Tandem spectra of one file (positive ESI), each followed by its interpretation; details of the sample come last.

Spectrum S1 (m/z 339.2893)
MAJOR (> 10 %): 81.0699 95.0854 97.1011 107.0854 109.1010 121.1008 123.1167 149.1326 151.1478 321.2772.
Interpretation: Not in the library, but it fragments like FA 20:2 offset by +30.0106 = +CH2O. Formula C21H38O3, [M+H]+. The link is tentative. Elutes at 646 s.
Assigned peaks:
  81.0699: C6H9+
  95.0854: C7H11+
  97.1011: C7H13+
  107.0854: C8H11+
  109.1010: C8H13+
  123.1167: C9H15+
  149.1326: C11H17+ (loss of C10H22O3)
  151.1478: C11H19+ (loss of C10H20O3)

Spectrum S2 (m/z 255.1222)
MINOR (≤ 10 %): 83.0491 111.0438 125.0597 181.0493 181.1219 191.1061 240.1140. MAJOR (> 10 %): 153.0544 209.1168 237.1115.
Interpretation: Ion formula C13H19O5+; adduct and structure open. Confidence 1.00. Elutes at 642 s.
Assigned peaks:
  111.0438: C6H7O2+ (loss of C7H12O3)
  153.0544: C8H9O3+ (loss of C5H10O2)
  181.1219: C11H17O2+ (loss of C2H2O3)
  191.1061: C12H15O2+ (loss of CH2O2 + H2O)
  209.1168: C12H17O3+ (loss of CH2O2)
  237.1115: C13H17O4+ (loss of H2O)

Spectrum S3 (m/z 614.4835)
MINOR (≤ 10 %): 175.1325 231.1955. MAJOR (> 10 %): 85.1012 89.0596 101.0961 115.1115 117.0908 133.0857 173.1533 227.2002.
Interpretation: C31H68NO10+; most likely C31H64O10 as [M+NH4]+. No structure assigned. Likely class: Organooxygen compounds. Confidence 0.95. Elutes at 645 s.
Assigned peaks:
  85.1012: C6H13+
  89.0596: C4H9O2+
  101.0961: C6H13O+
  115.1115: C7H15O+
  117.0908: C6H13O2+
  173.1533: C10H21O2+
  175.1325: C9H19O3+
  227.2002: C14H27O2+
  231.1955: C13H27O3+
Possible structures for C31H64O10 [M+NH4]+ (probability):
  CCCCOCC(C)OCC(C)OCC(C)OCC(C)OCC(C)OCC(C)OCC(C)OCC(C)OCC(C)O 43%
  CCCCOC(C)COC(C)COC(C)COC(C)COC(C)COC(C)COC(C)COC(C)COC(C)CO 14%
  none of these 43%

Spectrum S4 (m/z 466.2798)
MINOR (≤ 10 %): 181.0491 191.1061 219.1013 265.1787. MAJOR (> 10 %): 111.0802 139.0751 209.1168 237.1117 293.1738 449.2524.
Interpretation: C25H40NO7+; most likely C25H36O7 as [M+NH4]+. No structure assigned. Confidence 0.88. Elutes at 635 s.
Assigned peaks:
  111.0802: C7H11O+
  139.0751: C8H11O2+
  181.0491: C9H9O4+
  191.1061: C12H15O2+
  209.1168: C12H17O3+
  237.1117: C13H17O4+
  293.1738: C17H25O4+ (loss of C8H15NO3)
  449.2524: C25H37O7+ (loss of NH3)

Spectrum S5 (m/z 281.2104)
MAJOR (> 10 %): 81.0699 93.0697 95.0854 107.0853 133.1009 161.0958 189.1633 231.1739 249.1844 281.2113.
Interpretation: Ion formula C17H29O3+; adduct and structure open. Confidence 1.00. Elutes at 642 s.
Assigned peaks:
  81.0699: C6H9+
  93.0697: C7H9+ (loss of C10H20O3)
  95.0854: C7H11+ (loss of C10H18O3)
  107.0853: C8H11+ (loss of C9H18O3)
  189.1633: C14H21+ (loss of C3H8O3)
  231.1739: C16H23O+ (loss of CH6O2)
  249.1844: C16H25O2+ (loss of CH4O)
  281.2113: C17H29O3+ (precursor)

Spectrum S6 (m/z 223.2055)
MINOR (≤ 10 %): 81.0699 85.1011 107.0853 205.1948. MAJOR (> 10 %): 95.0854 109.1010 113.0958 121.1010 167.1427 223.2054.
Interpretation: C15H27O+; most likely C15H26O as [M+H]+. No structure assigned. Confidence 0.74. Elutes at 649 s.
Assigned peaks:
  81.0699: C6H9+ (loss of C9H18O)
  85.1011: C6H13+ (loss of C9H14O)
  95.0854: C7H11+ (loss of C8H16O)
  107.0853: C8H11+ (loss of C7H16O)
  109.1010: C8H13+ (loss of C7H14O)
  113.0958: C7H13O+ (loss of C8H14)
  167.1427: C11H19O+ (loss of C4H8)
  205.1948: C15H25+ (loss of H2O)
  223.2054: C15H27O+ (precursor)

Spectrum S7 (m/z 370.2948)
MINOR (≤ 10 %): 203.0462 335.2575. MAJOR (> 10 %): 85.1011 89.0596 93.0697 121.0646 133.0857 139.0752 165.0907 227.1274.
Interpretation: C21H40NO4+; most likely C21H36O4 as [M+NH4]+. No structure assigned. Likely class: Phenol ethers. Confidence 0.97. Elutes at 643 s.
Assigned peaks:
  85.1011: C6H13+
  93.0697: C7H9+
  121.0646: C8H9O+
  139.0752: C8H11O2+
  165.0907: C10H13O2+
  227.1274: C12H19O4+ (loss of C9H21N)
  335.2575: C21H35O3+ (loss of H2O + NH3)
Possible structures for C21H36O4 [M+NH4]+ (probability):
  CCCCCCC(C)(C)c1ccc(OCCOCCOCCO)cc1 29%
  none of these 71%

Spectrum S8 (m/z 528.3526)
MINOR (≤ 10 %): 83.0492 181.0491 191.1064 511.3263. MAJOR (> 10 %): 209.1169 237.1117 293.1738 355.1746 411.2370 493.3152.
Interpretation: Ion formula C28H50NO8+; adduct and structure open. Confidence 0.98. Elutes at 640 s.
Assigned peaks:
  83.0492: C5H7O+
  181.0491: C9H9O4+
  191.1064: C12H15O2+
  209.1169: C12H17O3+
  237.1117: C13H17O4+
  293.1738: C17H25O4+
  355.1746: C18H27O7+ (loss of C10H23NO)
  411.2370: C22H35O7+ (loss of C6H15NO)
  493.3152: C28H45O7+ (loss of H2O + NH3)
  511.3263: C28H47O8+ (loss of NH3)

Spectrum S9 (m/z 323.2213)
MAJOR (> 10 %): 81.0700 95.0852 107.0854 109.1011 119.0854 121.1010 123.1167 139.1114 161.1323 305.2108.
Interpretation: Ion formula C19H31O4+; adduct and structure open. Confidence 1.00. Elutes at 634 s.
Assigned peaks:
  81.0700: C6H9+
  95.0852: C7H11+
  107.0854: C8H11+
  109.1011: C8H13+
  119.0854: C9H11+
  123.1167: C9H15+
  139.1114: C9H15O+ (loss of C10H16O3)
  161.1323: C12H17+ (loss of C7H14O4)
  305.2108: C19H29O3+ (loss of H2O)

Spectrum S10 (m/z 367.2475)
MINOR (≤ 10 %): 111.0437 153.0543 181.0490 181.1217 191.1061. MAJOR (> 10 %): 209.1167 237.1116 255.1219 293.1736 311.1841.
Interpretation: Best ion formula, uncertain: C21H35O5+. Confidence 0.87. Elutes at 641 s.
Assigned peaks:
  153.0543: C8H9O3+
  181.0490: C9H9O4+ (loss of C12H26O)
  209.1167: C12H17O3+ (loss of C9H18O2)
  237.1116: C13H17O4+ (loss of C8H18O)
  255.1219: C13H19O5+ (loss of C8H16)
  293.1736: C17H25O4+ (loss of C4H10O)
  311.1841: C17H27O5+ (loss of C4H8)

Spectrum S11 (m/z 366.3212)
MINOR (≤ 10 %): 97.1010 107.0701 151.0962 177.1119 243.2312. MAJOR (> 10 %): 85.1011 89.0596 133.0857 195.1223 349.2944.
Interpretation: C19H44NO5+; most likely C19H40O5 as [M+NH4]+. No structure assigned. Confidence 0.99. Elutes at 637 s.
Assigned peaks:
  85.1011: C6H13+
  107.0701: C4H11O3+
  151.0962: C6H15O4+
  195.1223: C8H19O5+ (loss of C11H25N)
  349.2944: C19H41O5+ (loss of NH3)
Possible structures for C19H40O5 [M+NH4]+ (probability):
  2-[2-[2-(2-undecoxyethoxy)ethoxy]ethoxy]ethanol, CCCCCCCCCCCOCCOCCOCCOCCO 49%
  none of these 51%

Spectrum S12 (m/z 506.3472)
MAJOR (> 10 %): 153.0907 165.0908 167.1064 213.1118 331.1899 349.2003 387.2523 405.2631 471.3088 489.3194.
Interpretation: C29H48NO6+; most likely C29H44O6 as [M+NH4]+. No structure assigned. Confidence 0.98. Elutes at 648 s.
Assigned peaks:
  153.0907: C9H13O2+
  165.0908: C10H13O2+
  167.1064: C10H15O2+
  213.1118: C11H17O4+
  331.1899: C20H27O4+ (loss of C9H21NO2)
  349.2003: C20H29O5+ (loss of C9H19NO)
  387.2523: C24H35O4+ (loss of C5H13NO2)
  405.2631: C24H37O5+ (loss of C5H11NO)
  471.3088: C29H43O5+ (loss of H2O + NH3)
  489.3194: C29H45O6+ (loss of NH3)

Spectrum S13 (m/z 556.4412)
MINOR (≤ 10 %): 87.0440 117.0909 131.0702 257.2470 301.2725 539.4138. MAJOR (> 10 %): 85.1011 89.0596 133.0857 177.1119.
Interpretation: Level 3: related to the [M+NH4]+ ion of Polidocanol, CCCCCCCCCCCCOCCOCCOCCOCCOCCOCCOCCOCCOCCO, with -C2H4O (-44.0262 Da). That gives C28H58O9 ([M+NH4]+). Treat the relationship as a lead only. Elutes at 650 s.
Assigned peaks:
  85.1011: C6H13+
  87.0440: C4H7O2+
  89.0596: C4H9O2+
  117.0909: C6H13O2+
  131.0702: C6H11O3+
  177.1119: C8H17O4+
  257.2470: C16H33O2+
  301.2725: C18H37O3+
  539.4138: C28H59O9+ (loss of NH3)

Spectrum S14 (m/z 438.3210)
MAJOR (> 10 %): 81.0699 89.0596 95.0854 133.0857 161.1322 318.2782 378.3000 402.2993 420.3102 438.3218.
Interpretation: Ion formula C25H44NO5+; adduct and structure open. Confidence 0.97. Elutes at 646 s.
Assigned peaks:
  81.0699: C6H9+
  95.0854: C7H11+
  161.1322: C12H17+
  318.2782: C21H36NO+ (loss of C4H8O4)
  378.3000: C23H40NO3+ (loss of C2H4O2)
  402.2993: C25H40NO3+ (loss of 2 H2O)
  420.3102: C25H42NO4+ (loss of H2O)
  438.3218: C25H44NO5+ (precursor)

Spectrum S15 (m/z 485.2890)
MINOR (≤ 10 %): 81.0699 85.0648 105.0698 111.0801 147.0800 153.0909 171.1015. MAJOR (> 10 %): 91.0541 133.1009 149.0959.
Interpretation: C29H40O6, [M+H]+: CCCc1ccc(C2OC(C(O)CO)C3OC(c4ccc(CCC)cc4)OC(CCC)C3O2)cc1 or an isomer (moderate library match). Belongs to Benzenoids / Benzene and substituted derivatives. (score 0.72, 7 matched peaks). Elutes at 650 s.
Assigned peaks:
  91.0541: C7H7+
  105.0698: C8H9+
  111.0801: C7H11O+
  147.0800: C10H11O+
  149.0959: C10H13O+
  153.0909: C9H13O2+

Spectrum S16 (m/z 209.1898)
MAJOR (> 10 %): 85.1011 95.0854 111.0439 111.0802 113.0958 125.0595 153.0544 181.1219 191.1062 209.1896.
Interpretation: Ion formula C14H25O+; adduct and structure open. Confidence 1.00. Elutes at 641 s.
Assigned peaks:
  85.1011: C6H13+ (loss of C8H12O)
  95.0854: C7H11+ (loss of C7H14O)
  111.0802: C7H11O+ (loss of C7H14)
  113.0958: C7H13O+ (loss of C7H12)
  209.1896: C14H25O+ (precursor)

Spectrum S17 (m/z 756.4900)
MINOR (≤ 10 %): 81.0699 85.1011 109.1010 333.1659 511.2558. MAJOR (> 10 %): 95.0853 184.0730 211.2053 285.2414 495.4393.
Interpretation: sulfoquinovosyldiacylglycerol; SQDG 14:0_14:0; C37H70O12S; [M+NH4]+. Elutes at 641 s.
Assigned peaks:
  81.0699: C6H9+
  85.1011: C6H13+
  95.0853: C7H11+
  109.1010: C8H13+
  211.2053: C14H27O+
  285.2414: C17H33O3+
  333.1659: C23H25S+
  495.4393: C31H59O4+
  511.2558: C23H43O10S+

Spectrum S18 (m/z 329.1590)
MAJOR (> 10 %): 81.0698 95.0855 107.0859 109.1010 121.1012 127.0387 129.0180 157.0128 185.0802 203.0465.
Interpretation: Ion formula C16H25O7+; adduct and structure open. Confidence 0.97. Elutes at 648 s.
Assigned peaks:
  81.0698: C6H9+
  95.0855: C7H11+
  107.0859: C8H11+
  109.1010: C8H13+
  127.0387: C6H7O3+
  129.0180: C5H5O4+
  157.0128: C6H5O5+ (loss of C10H20O2)
  185.0802: C9H13O4+ (loss of C7H12O3)

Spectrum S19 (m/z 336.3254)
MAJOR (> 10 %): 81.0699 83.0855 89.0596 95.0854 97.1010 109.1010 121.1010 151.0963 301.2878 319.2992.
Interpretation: C22H42NO+; most likely C22H41NO as [M+H]+. No structure assigned. Confidence 0.95. Elutes at 650 s.
Assigned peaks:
  81.0699: C6H9+
  83.0855: C6H11+
  95.0854: C7H11+
  97.1010: C7H13+
  109.1010: C8H13+
  301.2878: C22H37+ (loss of H2O + NH3)
  319.2992: C22H39O+ (loss of NH3)

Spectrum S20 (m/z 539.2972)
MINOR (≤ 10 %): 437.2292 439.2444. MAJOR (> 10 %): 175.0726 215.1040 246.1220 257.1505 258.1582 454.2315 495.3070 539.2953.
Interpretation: C30H44NaO7+; most likely C30H44O7 as [M+Na]+. No structure assigned. Confidence 0.94. Elutes at 639 s.
Assigned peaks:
  175.0726: C9H12NaO2+
  215.1040: C12H16NaO2+
  246.1220: C13H19NaO3+•
  257.1505: C15H22NaO2+
  258.1582: C15H23NaO2+•
  437.2292: C25H34NaO5+ (loss of C5H10O2)
  439.2444: C25H36NaO5+ (loss of C5H8O2)
  454.2315: C25H35NaO6+•
  495.3070: C29H44NaO5+ (loss of CO2)
  539.2953: C30H44NaO7+ (precursor)
